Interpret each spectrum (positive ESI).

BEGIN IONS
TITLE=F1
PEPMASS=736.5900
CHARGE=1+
315.1961 6 C20H27O3+
333.2055 7 C20H29O4+
351.2169 19 C20H31O5+
369.3516 100 C27H45+
701.5479 6 C47H73O4+ (H2O + NH3 lost)
719.5585 25 C47H75O5+ (NH3 lost)
736.5864 45 C47H78NO5+ (precursor)
END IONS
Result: C47H78NO5+; most likely C47H74O5 as [M+NH4]+. No structure assigned. Confidence 0.94. RT 483 s.

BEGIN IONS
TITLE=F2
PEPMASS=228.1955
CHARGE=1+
55.0575 13
67.0561 22
69.0719 8
79.0563 5
81.0710 18 C6H9+
83.0873 10
93.0702 6 C7H9+
95.0865 33 C7H11+
97.0659 3 C6H9O+
97.1022 7 C7H13+
105.0347 4
109.1018 19 C8H13+
119.0863 6 C9H11+
123.1180 5 C9H15+
133.1010 12 C10H13+ (C3H13NO2 lost)
135.1153 3
137.0936 4
147.1155 7
149.0596 15
149.1346 4
151.1495 8
165.0906 3
175.1483 46 C13H19+ (2 H2O + NH3 lost)
193.1574 32
210.1875 4
211.0955 6
211.1683 30 C13H23O2+ (NH3 lost)
228.1956 100 C13H26NO2+ (precursor)
END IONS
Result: The ion is C13H26NO2+. Confidence 1.00. RT 1098 s.

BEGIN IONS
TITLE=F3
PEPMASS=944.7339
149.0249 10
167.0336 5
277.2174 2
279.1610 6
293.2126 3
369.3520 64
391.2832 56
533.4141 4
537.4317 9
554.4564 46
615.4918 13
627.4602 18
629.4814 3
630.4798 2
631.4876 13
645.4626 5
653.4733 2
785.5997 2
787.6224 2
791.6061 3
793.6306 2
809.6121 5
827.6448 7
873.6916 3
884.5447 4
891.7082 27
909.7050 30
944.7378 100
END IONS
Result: Unknown. RT 447 s.

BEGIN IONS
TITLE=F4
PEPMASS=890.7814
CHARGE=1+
261.2210 1
467.3737 2 C28H51O5+
493.3855 1
573.4833 3
575.5032 2 C37H67O4+
577.5169 32 C37H69O4+
579.5339 6 C37H71O4+
589.4823 6 C37H65O5+
591.4971 24 C37H67O5+
599.5093 2
601.5039 2 C35H69O7+
603.5359 1
617.5121 37 C39H69O5+
747.6133 2 C46H83O7+
855.7422 8 C55H99O6+ (H2O + NH3 lost)
873.7482 22
890.7730 100 C55H104NO7+ (precursor)
END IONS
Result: Precursor ion composition C55H104NO7+; no structure assigned. RT 587 s.

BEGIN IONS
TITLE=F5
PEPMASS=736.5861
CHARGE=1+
161.1328 3
243.2108 3
315.1959 5 C20H27O3+
333.2065 9 C20H29O4+
351.2175 13 C20H31O5+
369.3514 100 C27H45+
683.5449 3
701.5535 12 C47H73O4+ (H2O + NH3 lost)
719.5575 24 C47H75O5+ (NH3 lost)
736.5830 78 C47H78NO5+ (precursor)
END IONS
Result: C47H78NO5+; most likely C47H74O5 as [M+NH4]+. No structure assigned. Likely class: Steroids and steroid derivatives. Confidence 0.94. RT 453 s.

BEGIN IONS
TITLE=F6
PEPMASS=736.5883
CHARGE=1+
161.1328 3
315.1943 4
333.2076 9 C20H29O4+
351.2176 9 C20H31O5+
367.3362 3
369.3516 100 C27H45+
463.3044 4
575.5016 8 C37H67O4+
701.5482 8 C47H73O4+ (H2O + NH3 lost)
719.5570 19
736.5846 73 C47H78NO5+ (precursor)
END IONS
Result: C47H78NO5+; most likely C47H74O5 as [M+NH4]+. No structure assigned. Confidence 0.94. RT 464 s.

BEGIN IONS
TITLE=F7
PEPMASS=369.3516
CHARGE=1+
81.0713 6
95.0867 7
107.0866 4 C8H11+
109.1020 7 C8H13+
119.0858 7 C9H11+
121.1015 5 C9H13+
123.1174 5 C9H15+
133.1013 7 C10H13+
135.1172 15 C10H15+
147.1172 24 C11H15+
149.1326 10 C11H17+
161.1328 27 C12H17+
163.1486 4 C12H19+
175.1483 11 C13H19+
189.1639 6 C14H21+
201.1639 5 C15H21+
203.1797 6 C15H23+
215.1796 9 C16H23+
217.1951 4 C16H25+
219.2104 4 C16H27+
229.1948 5 C17H25+
233.2268 6 C17H29+
243.2108 9 C18H27+
257.2265 7 C19H29+
259.2423 8 C19H31+
273.2573 5 C20H33+ (C7H12 lost)
287.2733 6 C21H35+ (C6H10 lost)
369.3513 100 C27H45+ (precursor)
END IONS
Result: The ion is C27H45+. Confidence 1.00. RT 556 s.

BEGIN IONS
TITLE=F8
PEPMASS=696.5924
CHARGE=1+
293.2116 12 C18H29O3+
311.2225 11 C18H31O4+
369.3523 100 C27H45+
679.5651 13 C45H75O4+ (NH3 lost)
696.5930 14 C45H78NO4+ (precursor)
END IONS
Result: C45H78NO4+; most likely C45H74O4 as [M+NH4]+. No structure assigned. Confidence 0.99. RT 525 s.

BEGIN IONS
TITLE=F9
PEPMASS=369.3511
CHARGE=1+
81.0710 3 C6H9+
95.0863 3 C7H11+
109.1019 3 C8H13+
119.0854 4 C9H11+
121.1011 3 C9H13+
123.1169 3 C9H15+
133.1011 5 C10H13+
135.1169 10 C10H15+
147.1170 15 C11H15+
149.1321 6 C11H17+
161.1325 18 C12H17+
163.1478 2 C12H19+
175.1480 7 C13H19+
189.1638 4 C14H21+
201.1639 3 C15H21+
203.1789 4 C15H23+
215.1795 6 C16H23+
217.1953 2 C16H25+
219.2099 3 C16H27+
229.1957 3 C17H25+
233.2264 4 C17H29+
243.2100 5 C18H27+
247.2418 2 C18H31+
257.2266 4 C19H29+
259.2419 5 C19H31+
273.2579 3 C20H33+ (C7H12 lost)
287.2740 4 C21H35+ (C6H10 lost)
369.3522 100 C27H45+ (precursor)
END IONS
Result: The ion is C27H45+. Likely class: Steroids and steroid derivatives. Confidence 1.00. RT 639 s.

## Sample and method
Sample origin: Rattus norvegicus
Material: plasma
Time: 52 weeks of diet
Genotype: low capacity runner
Treatment: ad libitum feeding
Method: reversed phase LC-QTOF
Feeding state: Fed
Study: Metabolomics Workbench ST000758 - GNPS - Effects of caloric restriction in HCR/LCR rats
